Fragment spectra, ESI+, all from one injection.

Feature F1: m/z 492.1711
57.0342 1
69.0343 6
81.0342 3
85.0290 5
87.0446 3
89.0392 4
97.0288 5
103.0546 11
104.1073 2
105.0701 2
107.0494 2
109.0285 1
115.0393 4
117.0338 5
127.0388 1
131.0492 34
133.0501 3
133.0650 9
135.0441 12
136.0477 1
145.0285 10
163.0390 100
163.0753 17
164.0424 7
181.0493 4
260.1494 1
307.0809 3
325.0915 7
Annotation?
Ion C20H30NO13+, likely [M+NH4]+ of C20H26O13; structure open. Collision energy 27.5.
Fragment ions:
- 69.0343 C4H5O+
- 85.0290 C4H5O2+
- 97.0288 C5H5O2+
- 103.0546 C8H7+
- 117.0338 C8H5O+
- 131.0492 C9H7O+
- 133.0650 C9H9O+
- 135.0441 C8H7O2+
- 145.0285 C9H5O2+
- 163.0390 C9H7O3+
- 163.0753 C10H11O2+
- 181.0493 C9H9O4+
- 325.0915 C15H17O8+

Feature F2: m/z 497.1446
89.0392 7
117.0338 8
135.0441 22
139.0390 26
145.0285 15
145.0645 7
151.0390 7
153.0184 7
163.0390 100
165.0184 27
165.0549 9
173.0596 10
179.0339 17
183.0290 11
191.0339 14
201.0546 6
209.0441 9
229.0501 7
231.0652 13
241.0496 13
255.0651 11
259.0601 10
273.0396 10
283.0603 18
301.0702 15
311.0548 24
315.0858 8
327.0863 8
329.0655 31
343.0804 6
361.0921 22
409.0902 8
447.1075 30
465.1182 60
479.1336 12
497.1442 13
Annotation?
Composition C26H25O10+; not identified further. Collision energy 27.5.
Fragment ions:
- 89.0392 C7H5+
- 117.0338 C8H5O+
- 135.0441 C8H7O2+
- 139.0390 C7H7O3+
- 145.0285 C9H5O2+
- 145.0645 C10H9O+
- 151.0390 C8H7O3+
- 153.0184 C7H5O4+
- 163.0390 C9H7O3+
- 165.0184 C8H5O4+
- 165.0549 C9H9O3+
- 173.0596 C11H9O2+
- 179.0339 C9H7O4+
- 183.0290 C8H7O5+
- 191.0339 C10H7O4+
- 201.0546 C12H9O3+
- 209.0441 C10H9O5+
- 229.0501 C13H9O4+
- 231.0652 C13H11O4+
- 241.0496 C14H9O4+
- 255.0651 C15H11O4+
- 259.0601 C14H11O5+
- 273.0396 C14H9O6+
- 283.0603 C16H11O5+
- 311.0548 C17H11O6+
- 327.0863 C18H15O6+
- 329.0655 C17H13O7+
- 361.0921 C18H17O8+
- 447.1075 C25H19O8+ loss of CH6O2
- 465.1182 C25H21O9+ loss of CH4O
- 479.1336 C26H23O9+ loss of H2O
- 497.1442 precursor

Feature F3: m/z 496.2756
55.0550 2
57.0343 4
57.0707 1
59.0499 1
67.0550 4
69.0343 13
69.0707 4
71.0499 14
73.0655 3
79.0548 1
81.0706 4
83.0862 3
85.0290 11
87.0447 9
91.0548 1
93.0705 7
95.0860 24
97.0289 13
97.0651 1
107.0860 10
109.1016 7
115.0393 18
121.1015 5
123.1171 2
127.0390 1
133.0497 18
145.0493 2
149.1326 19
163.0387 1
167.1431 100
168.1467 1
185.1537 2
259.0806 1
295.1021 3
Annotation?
Level 3: related to the [M+NH4]+ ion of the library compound, CC(O)C=CC1C(C)CC(OC2OC(COC3OCC(O)(CO)C3O)C(O)C(O)C2O)CC1(C)C, with -C2H4 (-28.0313 Da). So [M+NH4]+ of C22H38O11. The formula is firmer than the structure. Collision energy 27.5.
Fragment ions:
- 55.0550 C4H7+
- 57.0343 C3H5O+
- 59.0499 C3H7O+
- 67.0550 C5H7+
- 69.0343 C4H5O+
- 69.0707 C5H9+
- 79.0548 C6H7+
- 81.0706 C6H9+
- 83.0862 C6H11+
- 85.0290 C4H5O2+
- 87.0447 C4H7O2+
- 93.0705 C7H9+
- 95.0860 C7H11+
- 97.0289 C5H5O2+
- 107.0860 C8H11+
- 109.1016 C8H13+
- 115.0393 C5H7O3+
- 121.1015 C9H13+
- 127.0390 C6H7O3+
- 133.0497 C5H9O4+
- 145.0493 C6H9O4+
- 149.1326 C11H17+
- 167.1431 C11H19O+
- 185.1537 C11H21O2+
- 295.1021 C11H19O9+

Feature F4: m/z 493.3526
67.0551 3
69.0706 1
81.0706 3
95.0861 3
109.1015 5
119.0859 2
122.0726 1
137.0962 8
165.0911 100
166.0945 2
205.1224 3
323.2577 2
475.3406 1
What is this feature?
Composition C29H49O6+; not identified further. Class: Prenol lipids. Collision energy 27.5.
Fragment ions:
- 109.1015 C8H13+
- 137.0962 C9H13O+
- 165.0911 C10H13O2+

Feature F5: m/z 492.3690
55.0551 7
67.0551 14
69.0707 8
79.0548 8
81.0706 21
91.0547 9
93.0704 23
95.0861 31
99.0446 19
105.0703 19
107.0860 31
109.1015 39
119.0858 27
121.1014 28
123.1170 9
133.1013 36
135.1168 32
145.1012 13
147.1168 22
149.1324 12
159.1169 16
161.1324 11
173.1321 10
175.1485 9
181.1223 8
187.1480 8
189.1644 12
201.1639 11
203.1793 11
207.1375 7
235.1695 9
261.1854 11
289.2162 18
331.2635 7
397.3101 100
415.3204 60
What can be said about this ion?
Composition C29H50NO5+; not identified further. Collision energy 27.5.
Fragment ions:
- 55.0551 C4H7+
- 67.0551 C5H7+
- 69.0707 C5H9+
- 79.0548 C6H7+
- 81.0706 C6H9+
- 91.0547 C7H7+
- 93.0704 C7H9+
- 95.0861 C7H11+
- 99.0446 C5H7O2+
- 105.0703 C8H9+
- 107.0860 C8H11+
- 109.1015 C8H13+
- 119.0858 C9H11+
- 121.1014 C9H13+
- 123.1170 C9H15+
- 133.1013 C10H13+
- 135.1168 C10H15+
- 145.1012 C11H13+
- 147.1168 C11H15+
- 149.1324 C11H17+
- 159.1169 C12H15+
- 161.1324 C12H17+
- 173.1321 C13H17+
- 175.1485 C13H19+
- 181.1223 C11H17O2+
- 187.1480 C14H19+
- 189.1644 C14H21+
- 201.1639 C15H21+
- 203.1793 C15H23+
- 207.1375 C13H19O2+
- 235.1695 C15H23O2+
- 261.1854 C17H25O2+
- 289.2162 C19H29O2+
- 331.2635 C22H35O2+
- 397.3101 C27H41O2+ loss of C2H9NO3
- 415.3204 C27H43O3+ loss of C2H7NO2

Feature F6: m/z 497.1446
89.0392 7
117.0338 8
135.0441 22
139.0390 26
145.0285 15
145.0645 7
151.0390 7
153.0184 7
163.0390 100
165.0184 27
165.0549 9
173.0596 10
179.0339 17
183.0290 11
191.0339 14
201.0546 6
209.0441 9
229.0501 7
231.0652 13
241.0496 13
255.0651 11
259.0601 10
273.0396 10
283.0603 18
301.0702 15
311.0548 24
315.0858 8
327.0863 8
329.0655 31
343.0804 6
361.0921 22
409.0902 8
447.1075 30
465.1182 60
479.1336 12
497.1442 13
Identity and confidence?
Composition C26H25O10+; not identified further. Collision energy 27.5.
Fragment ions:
- 89.0392 C7H5+
- 117.0338 C8H5O+
- 135.0441 C8H7O2+
- 139.0390 C7H7O3+
- 145.0285 C9H5O2+
- 145.0645 C10H9O+
- 151.0390 C8H7O3+
- 153.0184 C7H5O4+
- 163.0390 C9H7O3+
- 165.0184 C8H5O4+
- 165.0549 C9H9O3+
- 173.0596 C11H9O2+
- 179.0339 C9H7O4+
- 183.0290 C8H7O5+
- 191.0339 C10H7O4+
- 201.0546 C12H9O3+
- 209.0441 C10H9O5+
- 229.0501 C13H9O4+
- 231.0652 C13H11O4+
- 241.0496 C14H9O4+
- 255.0651 C15H11O4+
- 259.0601 C14H11O5+
- 273.0396 C14H9O6+
- 283.0603 C16H11O5+
- 311.0548 C17H11O6+
- 327.0863 C18H15O6+
- 329.0655 C17H13O7+
- 361.0921 C18H17O8+
- 447.1075 C25H19O8+ loss of CH6O2
- 465.1182 C25H21O9+ loss of CH4O
- 479.1336 C26H23O9+ loss of H2O
- 497.1442 precursor

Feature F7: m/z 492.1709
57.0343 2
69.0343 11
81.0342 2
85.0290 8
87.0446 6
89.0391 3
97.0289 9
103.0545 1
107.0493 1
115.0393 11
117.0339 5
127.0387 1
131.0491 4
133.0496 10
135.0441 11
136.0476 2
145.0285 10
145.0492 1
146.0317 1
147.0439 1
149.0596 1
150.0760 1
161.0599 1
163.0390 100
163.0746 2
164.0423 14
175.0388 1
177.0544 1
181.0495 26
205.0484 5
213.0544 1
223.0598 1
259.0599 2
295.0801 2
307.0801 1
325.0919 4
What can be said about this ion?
Ion C20H30NO13+, likely [M+NH4]+ of C20H26O13; structure open. Collision energy 27.5.
Fragment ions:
- 69.0343 C4H5O+
- 85.0290 C4H5O2+
- 87.0446 C4H7O2+
- 97.0289 C5H5O2+
- 115.0393 C5H7O3+
- 117.0339 C8H5O+
- 131.0491 C9H7O+
- 133.0496 C5H9O4+
- 135.0441 C8H7O2+
- 145.0285 C9H5O2+
- 163.0390 C9H7O3+
- 181.0495 C9H9O4+

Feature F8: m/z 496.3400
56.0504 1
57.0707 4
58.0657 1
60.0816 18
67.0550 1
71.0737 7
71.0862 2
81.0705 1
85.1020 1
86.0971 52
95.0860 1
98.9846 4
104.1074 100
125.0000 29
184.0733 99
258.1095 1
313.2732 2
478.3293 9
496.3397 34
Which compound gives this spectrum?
Level 3: LPC 16:0 | C24H50NO7P | [M+H]+. Collision energy 27.5.
Fragment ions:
- 60.0816 C3H10N+
- 86.0971 C5H12N+
- 104.1074 C5H14NO+
- 125.0000 C2H6O4P+
- 184.0733 C5H15NO4P+
- 478.3293 C24H49NO6P+ loss of H2O
- 496.3397 precursor

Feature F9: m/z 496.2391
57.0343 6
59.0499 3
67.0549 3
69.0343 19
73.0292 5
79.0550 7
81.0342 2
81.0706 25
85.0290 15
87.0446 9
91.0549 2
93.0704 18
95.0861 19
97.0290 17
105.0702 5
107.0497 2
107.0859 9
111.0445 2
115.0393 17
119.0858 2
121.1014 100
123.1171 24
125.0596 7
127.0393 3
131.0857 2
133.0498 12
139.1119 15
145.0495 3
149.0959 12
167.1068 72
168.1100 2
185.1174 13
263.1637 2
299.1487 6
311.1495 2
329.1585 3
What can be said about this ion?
Ion C21H38NO12+, likely [M+NH4]+ of C21H34O12; structure open. Collision energy 27.5.
Fragment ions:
- 57.0343 C3H5O+
- 69.0343 C4H5O+
- 73.0292 C3H5O2+
- 79.0550 C6H7+
- 81.0706 C6H9+
- 85.0290 C4H5O2+
- 87.0446 C4H7O2+
- 93.0704 C7H9+
- 95.0861 C7H11+
- 97.0290 C5H5O2+
- 105.0702 C8H9+
- 107.0859 C8H11+
- 115.0393 C5H7O3+
- 121.1014 C9H13+
- 123.1171 C9H15+
- 125.0596 C7H9O2+
- 133.0498 C5H9O4+
- 139.1119 C9H15O+
- 149.0959 C10H13O+
- 167.1068 C10H15O2+
- 185.1174 C10H17O3+
- 299.1487 C15H23O6+

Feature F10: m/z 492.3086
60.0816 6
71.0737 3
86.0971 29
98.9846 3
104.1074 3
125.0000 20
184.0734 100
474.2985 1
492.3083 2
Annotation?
Level 3: LPC 16:2 | C24H46NO7P | [M+H]+. Collision energy 27.5.
Fragment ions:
- 60.0816 C3H10N+
- 86.0971 C5H12N+
- 125.0000 C2H6O4P+
- 184.0734 C5H15NO4P+
- 492.3083 precursor

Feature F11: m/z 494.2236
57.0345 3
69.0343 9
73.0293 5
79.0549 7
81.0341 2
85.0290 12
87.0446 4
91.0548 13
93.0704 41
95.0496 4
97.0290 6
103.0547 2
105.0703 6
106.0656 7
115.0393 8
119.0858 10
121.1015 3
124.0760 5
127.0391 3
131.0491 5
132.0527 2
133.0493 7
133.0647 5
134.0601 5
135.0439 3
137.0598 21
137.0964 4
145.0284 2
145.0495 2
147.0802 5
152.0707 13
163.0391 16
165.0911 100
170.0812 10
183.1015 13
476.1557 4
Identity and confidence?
Ion C21H36NO12+, likely [M+NH4]+ of C21H32O12; structure open. Collision energy 27.5.
Fragment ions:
- 69.0343 C4H5O+
- 73.0293 C3H5O2+
- 79.0549 C6H7+
- 85.0290 C4H5O2+
- 91.0548 C7H7+
- 93.0704 C7H9+
- 97.0290 C5H5O2+
- 105.0703 C8H9+
- 115.0393 C5H7O3+
- 119.0858 C9H11+
- 131.0491 C9H7O+
- 133.0493 C5H9O4+
- 133.0647 C9H9O+
- 137.0598 C8H9O2+
- 147.0802 C10H11O+
- 152.0707 C8H10NO2+
- 163.0391 C9H7O3+
- 165.0911 C10H13O2+
- 170.0812 C8H12NO3+
- 183.1015 C10H15O3+

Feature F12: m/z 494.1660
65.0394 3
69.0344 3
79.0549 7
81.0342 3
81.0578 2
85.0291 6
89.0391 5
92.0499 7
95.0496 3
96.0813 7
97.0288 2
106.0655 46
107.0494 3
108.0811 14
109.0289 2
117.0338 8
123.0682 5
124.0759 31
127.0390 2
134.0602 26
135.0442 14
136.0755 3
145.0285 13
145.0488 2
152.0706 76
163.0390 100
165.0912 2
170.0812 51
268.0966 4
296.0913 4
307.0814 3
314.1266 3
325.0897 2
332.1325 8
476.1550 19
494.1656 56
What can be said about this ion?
Composition C23H28NO11+; not identified further. Collision energy 27.5.
Fragment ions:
- 79.0549 C6H7+
- 85.0291 C4H5O2+
- 89.0391 C7H5+
- 92.0499 C6H6N+
- 96.0813 C6H10N+
- 106.0655 C7H8N+
- 108.0811 C7H10N+
- 117.0338 C8H5O+
- 124.0759 C7H10NO+
- 134.0602 C8H8NO+
- 135.0442 C8H7O2+
- 145.0285 C9H5O2+
- 152.0706 C8H10NO2+
- 163.0390 C9H7O3+
- 170.0812 C8H12NO3+
- 476.1550 C23H26NO10+ loss of H2O
- 494.1656 precursor

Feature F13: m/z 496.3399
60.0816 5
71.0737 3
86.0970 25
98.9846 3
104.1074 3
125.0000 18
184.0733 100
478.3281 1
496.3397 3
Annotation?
lysophosphatidylcholine; LPC 16:0; C24H50NO7P; [M+H]+. Branching and the place of the chain on the backbone are not determined. Collision energy 27.5.
Fragment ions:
- 60.0816 C3H10N+
- 86.0970 C5H12N+
- 125.0000 C2H6O4P+
- 184.0733 C5H15NO4P+
- 496.3397 precursor

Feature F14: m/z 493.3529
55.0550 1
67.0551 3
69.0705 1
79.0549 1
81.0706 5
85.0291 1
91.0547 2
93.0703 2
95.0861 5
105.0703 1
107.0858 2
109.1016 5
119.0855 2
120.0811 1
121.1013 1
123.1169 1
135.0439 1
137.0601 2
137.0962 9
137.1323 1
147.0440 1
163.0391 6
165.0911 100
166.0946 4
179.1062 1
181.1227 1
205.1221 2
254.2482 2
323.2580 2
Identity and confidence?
Composition C29H49O6+; not identified further. Class: Prenol lipids. Collision energy 27.5.
Fragment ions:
- 81.0706 C6H9+
- 95.0861 C7H11+
- 109.1016 C8H13+
- 137.0962 C9H13O+
- 163.0391 C9H7O3+
- 165.0911 C10H13O2+

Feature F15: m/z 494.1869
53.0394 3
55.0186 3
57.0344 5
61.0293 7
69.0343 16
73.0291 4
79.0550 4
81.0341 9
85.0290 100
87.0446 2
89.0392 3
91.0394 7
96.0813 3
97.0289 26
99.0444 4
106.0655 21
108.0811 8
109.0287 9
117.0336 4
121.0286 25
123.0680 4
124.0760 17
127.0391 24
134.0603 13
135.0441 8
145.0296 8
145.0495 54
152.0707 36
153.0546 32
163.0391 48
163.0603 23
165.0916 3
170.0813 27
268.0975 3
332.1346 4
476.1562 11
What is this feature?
Composition C20H32NO13+; not identified further. Collision energy 27.5.
Fragment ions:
- 57.0344 C3H5O+
- 61.0293 C2H5O2+
- 69.0343 C4H5O+
- 79.0550 C6H7+
- 81.0341 C5H5O+
- 85.0290 C4H5O2+
- 91.0394 C3H7O3+
- 97.0289 C5H5O2+
- 99.0444 C5H7O2+
- 106.0655 C7H8N+
- 108.0811 C7H10N+
- 109.0287 C6H5O2+
- 121.0286 C7H5O2+
- 124.0760 C7H10NO+
- 127.0391 C6H7O3+
- 134.0603 C8H8NO+
- 135.0441 C8H7O2+
- 145.0296 C9H5O2+
- 145.0495 C6H9O4+
- 152.0707 C8H10NO2+
- 153.0546 C8H9O3+
- 163.0391 C9H7O3+
- 163.0603 C6H11O5+
- 170.0813 C8H12NO3+
- 332.1346 C14H22NO8+

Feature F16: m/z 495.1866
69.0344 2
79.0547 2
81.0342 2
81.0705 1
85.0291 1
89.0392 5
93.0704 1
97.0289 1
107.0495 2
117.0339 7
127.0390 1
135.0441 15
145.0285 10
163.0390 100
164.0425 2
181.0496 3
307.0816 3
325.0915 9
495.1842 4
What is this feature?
Composition C24H31O11+; not identified further. Collision energy 27.5.
Fragment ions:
- 89.0392 C7H5+
- 117.0339 C8H5O+
- 135.0441 C8H7O2+
- 145.0285 C9H5O2+
- 163.0390 C9H7O3+
- 325.0915 C15H17O8+
- 495.1842 precursor

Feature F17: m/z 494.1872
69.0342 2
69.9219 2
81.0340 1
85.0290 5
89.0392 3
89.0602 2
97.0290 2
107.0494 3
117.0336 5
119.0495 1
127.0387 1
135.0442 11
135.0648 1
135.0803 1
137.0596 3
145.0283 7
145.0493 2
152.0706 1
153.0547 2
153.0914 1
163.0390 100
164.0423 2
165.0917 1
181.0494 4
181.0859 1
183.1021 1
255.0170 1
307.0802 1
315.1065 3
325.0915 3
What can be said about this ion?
Ion C20H32NO13+, likely [M+NH4]+ of C20H28O13; structure open. Collision energy 27.5.
Fragment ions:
- 85.0290 C4H5O2+
- 117.0336 C8H5O+
- 135.0442 C8H7O2+
- 145.0283 C9H5O2+
- 163.0390 C9H7O3+
Ranked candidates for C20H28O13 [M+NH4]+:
- O=C(C=Cc1ccc(O)c(O)c1)OCC1OC(OCC(O)C(O)C(O)CO)C(O)C(O)C1O 0.42
- something else 0.58

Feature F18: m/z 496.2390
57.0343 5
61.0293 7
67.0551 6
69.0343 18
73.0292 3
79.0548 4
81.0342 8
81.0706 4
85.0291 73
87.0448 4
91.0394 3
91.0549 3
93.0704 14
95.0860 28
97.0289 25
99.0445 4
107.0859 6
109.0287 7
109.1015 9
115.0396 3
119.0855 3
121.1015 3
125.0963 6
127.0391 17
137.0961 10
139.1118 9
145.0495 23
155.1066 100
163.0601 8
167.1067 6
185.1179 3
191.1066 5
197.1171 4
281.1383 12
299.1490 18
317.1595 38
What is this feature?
Ion C21H38NO12+, likely [M+NH4]+ of C21H34O12; structure open. Collision energy 27.5.
Fragment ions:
- 57.0343 C3H5O+
- 61.0293 C2H5O2+
- 67.0551 C5H7+
- 69.0343 C4H5O+
- 81.0342 C5H5O+
- 81.0706 C6H9+
- 85.0291 C4H5O2+
- 93.0704 C7H9+
- 95.0860 C7H11+
- 97.0289 C5H5O2+
- 99.0445 C5H7O2+
- 107.0859 C8H11+
- 109.0287 C6H5O2+
- 109.1015 C8H13+
- 125.0963 C8H13O+
- 127.0391 C6H7O3+
- 137.0961 C9H13O+
- 139.1118 C9H15O+
- 145.0495 C6H9O4+
- 155.1066 C9H15O2+
- 163.0601 C6H11O5+
- 167.1067 C10H15O2+
- 191.1066 C12H15O2+
- 299.1490 C15H23O6+
- 317.1595 C15H25O7+
